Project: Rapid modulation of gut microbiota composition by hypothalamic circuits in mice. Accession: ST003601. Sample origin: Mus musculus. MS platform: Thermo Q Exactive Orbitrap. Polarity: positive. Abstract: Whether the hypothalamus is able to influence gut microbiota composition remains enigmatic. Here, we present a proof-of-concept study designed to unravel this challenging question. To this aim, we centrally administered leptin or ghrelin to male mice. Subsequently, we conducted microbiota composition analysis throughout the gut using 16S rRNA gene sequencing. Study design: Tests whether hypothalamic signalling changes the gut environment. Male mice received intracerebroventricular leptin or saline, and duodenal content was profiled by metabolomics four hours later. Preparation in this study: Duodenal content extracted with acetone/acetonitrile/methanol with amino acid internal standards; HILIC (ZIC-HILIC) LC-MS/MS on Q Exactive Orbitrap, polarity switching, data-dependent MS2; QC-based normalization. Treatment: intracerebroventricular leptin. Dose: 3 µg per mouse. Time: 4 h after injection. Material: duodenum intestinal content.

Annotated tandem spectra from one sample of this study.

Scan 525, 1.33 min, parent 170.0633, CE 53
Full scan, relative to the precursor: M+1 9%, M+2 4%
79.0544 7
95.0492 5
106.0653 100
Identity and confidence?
Composition C8H12NOS+; not identified further.
Peak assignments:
106.0653 C7H8N+
95.0492 C6H7O+
79.0544 C6H7+

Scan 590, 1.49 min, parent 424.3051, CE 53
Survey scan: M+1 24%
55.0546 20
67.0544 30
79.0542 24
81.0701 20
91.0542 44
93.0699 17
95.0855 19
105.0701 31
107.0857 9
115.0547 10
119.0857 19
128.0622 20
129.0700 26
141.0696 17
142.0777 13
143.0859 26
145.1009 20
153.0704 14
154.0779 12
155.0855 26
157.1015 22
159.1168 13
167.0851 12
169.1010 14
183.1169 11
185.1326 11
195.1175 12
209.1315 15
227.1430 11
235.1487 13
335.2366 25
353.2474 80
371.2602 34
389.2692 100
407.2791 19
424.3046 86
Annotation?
Composition C24H42NO5+; not identified further.
Peak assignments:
424.3046 C24H42NO5+ (precursor)
407.2791 C24H39O5+
389.2692 C24H37O4+
353.2474 C24H33O2+
335.2366 C24H31O+
227.1430 C16H19O+
195.1175 C15H15+
185.1326 C14H17+
183.1169 C14H15+
169.1010 C13H13+
167.0851 C13H11+
159.1168 C12H15+
157.1015 C12H13+
155.0855 C12H11+
154.0779 C12H10+•
153.0704 C12H9+
145.1009 C11H13+
143.0859 C11H11+
142.0777 C11H10+•
141.0696 C11H9+
129.0700 C10H9+
128.0622 C10H8+•
119.0857 C9H11+
115.0547 C9H7+
107.0857 C8H11+
105.0701 C8H9+
95.0855 C7H11+
93.0699 C7H9+
91.0542 C7H7+
81.0701 C6H9+
79.0542 C6H7+
67.0544 C5H7+
55.0546 C4H7+

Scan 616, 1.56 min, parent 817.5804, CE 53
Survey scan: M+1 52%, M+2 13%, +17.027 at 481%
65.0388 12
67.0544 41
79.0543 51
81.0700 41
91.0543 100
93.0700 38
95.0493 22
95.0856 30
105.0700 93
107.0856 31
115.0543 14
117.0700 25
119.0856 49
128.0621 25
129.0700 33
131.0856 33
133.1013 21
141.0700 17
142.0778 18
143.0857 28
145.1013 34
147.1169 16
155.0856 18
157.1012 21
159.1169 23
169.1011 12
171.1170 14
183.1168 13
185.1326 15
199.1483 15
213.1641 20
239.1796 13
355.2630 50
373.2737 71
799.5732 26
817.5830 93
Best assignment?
Composition C48H81O10+; not identified further.
Peak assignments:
817.5830 C48H81O10+ (precursor)
799.5732 C48H79O9+
373.2737 C24H37O3+
355.2630 C24H35O2+
239.1796 C18H23+
213.1641 C16H21+
199.1483 C15H19+
185.1326 C14H17+
183.1168 C14H15+
171.1170 C13H15+
169.1011 C13H13+
159.1169 C12H15+
157.1012 C12H13+
155.0856 C12H11+
147.1169 C11H15+
145.1013 C11H13+
143.0857 C11H11+
142.0778 C11H10+•
141.0700 C11H9+
133.1013 C10H13+
131.0856 C10H11+
129.0700 C10H9+
128.0621 C10H8+•
119.0856 C9H11+
117.0700 C9H9+
115.0543 C9H7+
107.0856 C8H11+
105.0700 C8H9+
95.0856 C7H11+
95.0493 C6H7O+
93.0700 C7H9+
91.0543 C7H7+
81.0700 C6H9+
79.0543 C6H7+
67.0544 C5H7+
65.0388 C5H5+

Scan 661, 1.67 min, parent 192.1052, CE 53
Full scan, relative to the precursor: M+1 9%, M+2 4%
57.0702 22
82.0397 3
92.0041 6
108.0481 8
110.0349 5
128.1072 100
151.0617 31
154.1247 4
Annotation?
Ion C8H18NO2S+, likely [M+H]+ of C8H17NO2S; structure open.
Peak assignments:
128.1072 C7H14NO+
108.0481 C3H10NOS+
57.0702 C4H9+

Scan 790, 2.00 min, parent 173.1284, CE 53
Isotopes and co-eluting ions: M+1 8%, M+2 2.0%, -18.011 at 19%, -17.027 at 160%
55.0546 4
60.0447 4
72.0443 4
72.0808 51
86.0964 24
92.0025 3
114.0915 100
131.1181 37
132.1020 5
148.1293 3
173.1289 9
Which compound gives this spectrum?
[M+H]+ of N-(4-acetamidobutyl)acetamide (C8H16N2O2); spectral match. CC(=O)NCCCCNC(C)=O.
Peak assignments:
173.1289 C8H17N2O2+ (precursor)
132.1020 C6H14NO2+
131.1181 C6H15N2O+
114.0915 C6H12NO+ (*CCCCNC(C)=O)
86.0964 C5H12N+
72.0808 C4H10N+
72.0443 C3H6NO+
60.0447 C2H6NO+

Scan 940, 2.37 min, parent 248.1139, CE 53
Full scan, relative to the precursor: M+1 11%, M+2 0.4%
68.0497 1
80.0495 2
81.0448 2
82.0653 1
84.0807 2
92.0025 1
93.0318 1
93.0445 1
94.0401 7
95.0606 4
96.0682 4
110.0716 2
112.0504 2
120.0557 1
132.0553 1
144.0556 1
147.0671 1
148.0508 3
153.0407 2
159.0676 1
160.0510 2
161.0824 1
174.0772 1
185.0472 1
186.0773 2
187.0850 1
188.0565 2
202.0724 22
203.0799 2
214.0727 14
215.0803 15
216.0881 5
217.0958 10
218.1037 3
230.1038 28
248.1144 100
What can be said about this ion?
Tentative composition C11H14N5O2+.
Ranked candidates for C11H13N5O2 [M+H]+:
15% CC(CO)c1cn2c3nc[nH]c3c(=O)n(C)c2n1 (in silico)
85% none of these
Peak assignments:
248.1144 C11H14N5O2+ (precursor)
230.1038 C11H12N5O+
218.1037 C10H12N5O+
217.0958 C10H11N5O+•
216.0881 C10H10N5O+
215.0803 C10H9N5O+•
214.0727 C10H8N5O+
202.0724 C9H8N5O+
188.0565 C8H6N5O+
186.0773 C9H8N5+
161.0824 C8H9N4+
160.0510 C8H6N3O+
153.0407 C5H5N4O2+
148.0508 C7H6N3O+
147.0671 C7H7N4+
120.0557 C6H6N3+
112.0504 C4H6N3O+
110.0716 C5H8N3+
95.0606 C5H7N2+
94.0401 C4H4N3+
84.0807 C5H10N+
81.0448 C4H5N2+
80.0495 C5H6N+

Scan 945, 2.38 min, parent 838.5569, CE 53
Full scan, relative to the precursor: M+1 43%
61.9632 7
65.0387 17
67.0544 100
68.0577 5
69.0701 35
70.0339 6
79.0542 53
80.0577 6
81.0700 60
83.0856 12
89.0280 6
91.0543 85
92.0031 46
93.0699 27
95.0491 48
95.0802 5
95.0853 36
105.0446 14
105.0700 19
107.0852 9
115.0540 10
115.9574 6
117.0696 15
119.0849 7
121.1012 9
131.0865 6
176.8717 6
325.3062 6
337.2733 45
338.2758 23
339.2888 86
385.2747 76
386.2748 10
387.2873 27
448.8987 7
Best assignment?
Composition C46H81NO10P+; not identified further. Likely class: Glycerophospholipids.
Peak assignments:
385.2747 C25H37O3+
339.2888 C21H39O3+
337.2733 C21H37O3+
131.0865 C10H11+
121.1012 C9H13+
119.0849 C9H11+
117.0696 C9H9+
115.0540 C9H7+
107.0852 C8H11+
105.0700 C8H9+
95.0853 C7H11+
95.0491 C6H7O+
93.0699 C7H9+
91.0543 C7H7+
83.0856 C6H11+
81.0700 C6H9+
79.0542 C6H7+
69.0701 C5H9+
67.0544 C5H7+
65.0387 C5H5+

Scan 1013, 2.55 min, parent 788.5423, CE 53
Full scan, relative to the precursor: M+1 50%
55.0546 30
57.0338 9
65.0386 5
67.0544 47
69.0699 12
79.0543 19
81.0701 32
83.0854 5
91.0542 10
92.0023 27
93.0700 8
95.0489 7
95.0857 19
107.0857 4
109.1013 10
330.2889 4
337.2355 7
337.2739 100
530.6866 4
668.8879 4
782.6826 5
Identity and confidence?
Composition C42H79NO10P+; not identified further.
Peak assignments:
337.2739 C21H37O3+
109.1013 C8H13+
95.0857 C7H11+
95.0489 C6H7O+
93.0700 C7H9+
91.0542 C7H7+
83.0854 C6H11+
81.0701 C6H9+
79.0543 C6H7+
69.0699 C5H9+
67.0544 C5H7+
65.0386 C5H5+
57.0338 C3H5O+
55.0546 C4H7+
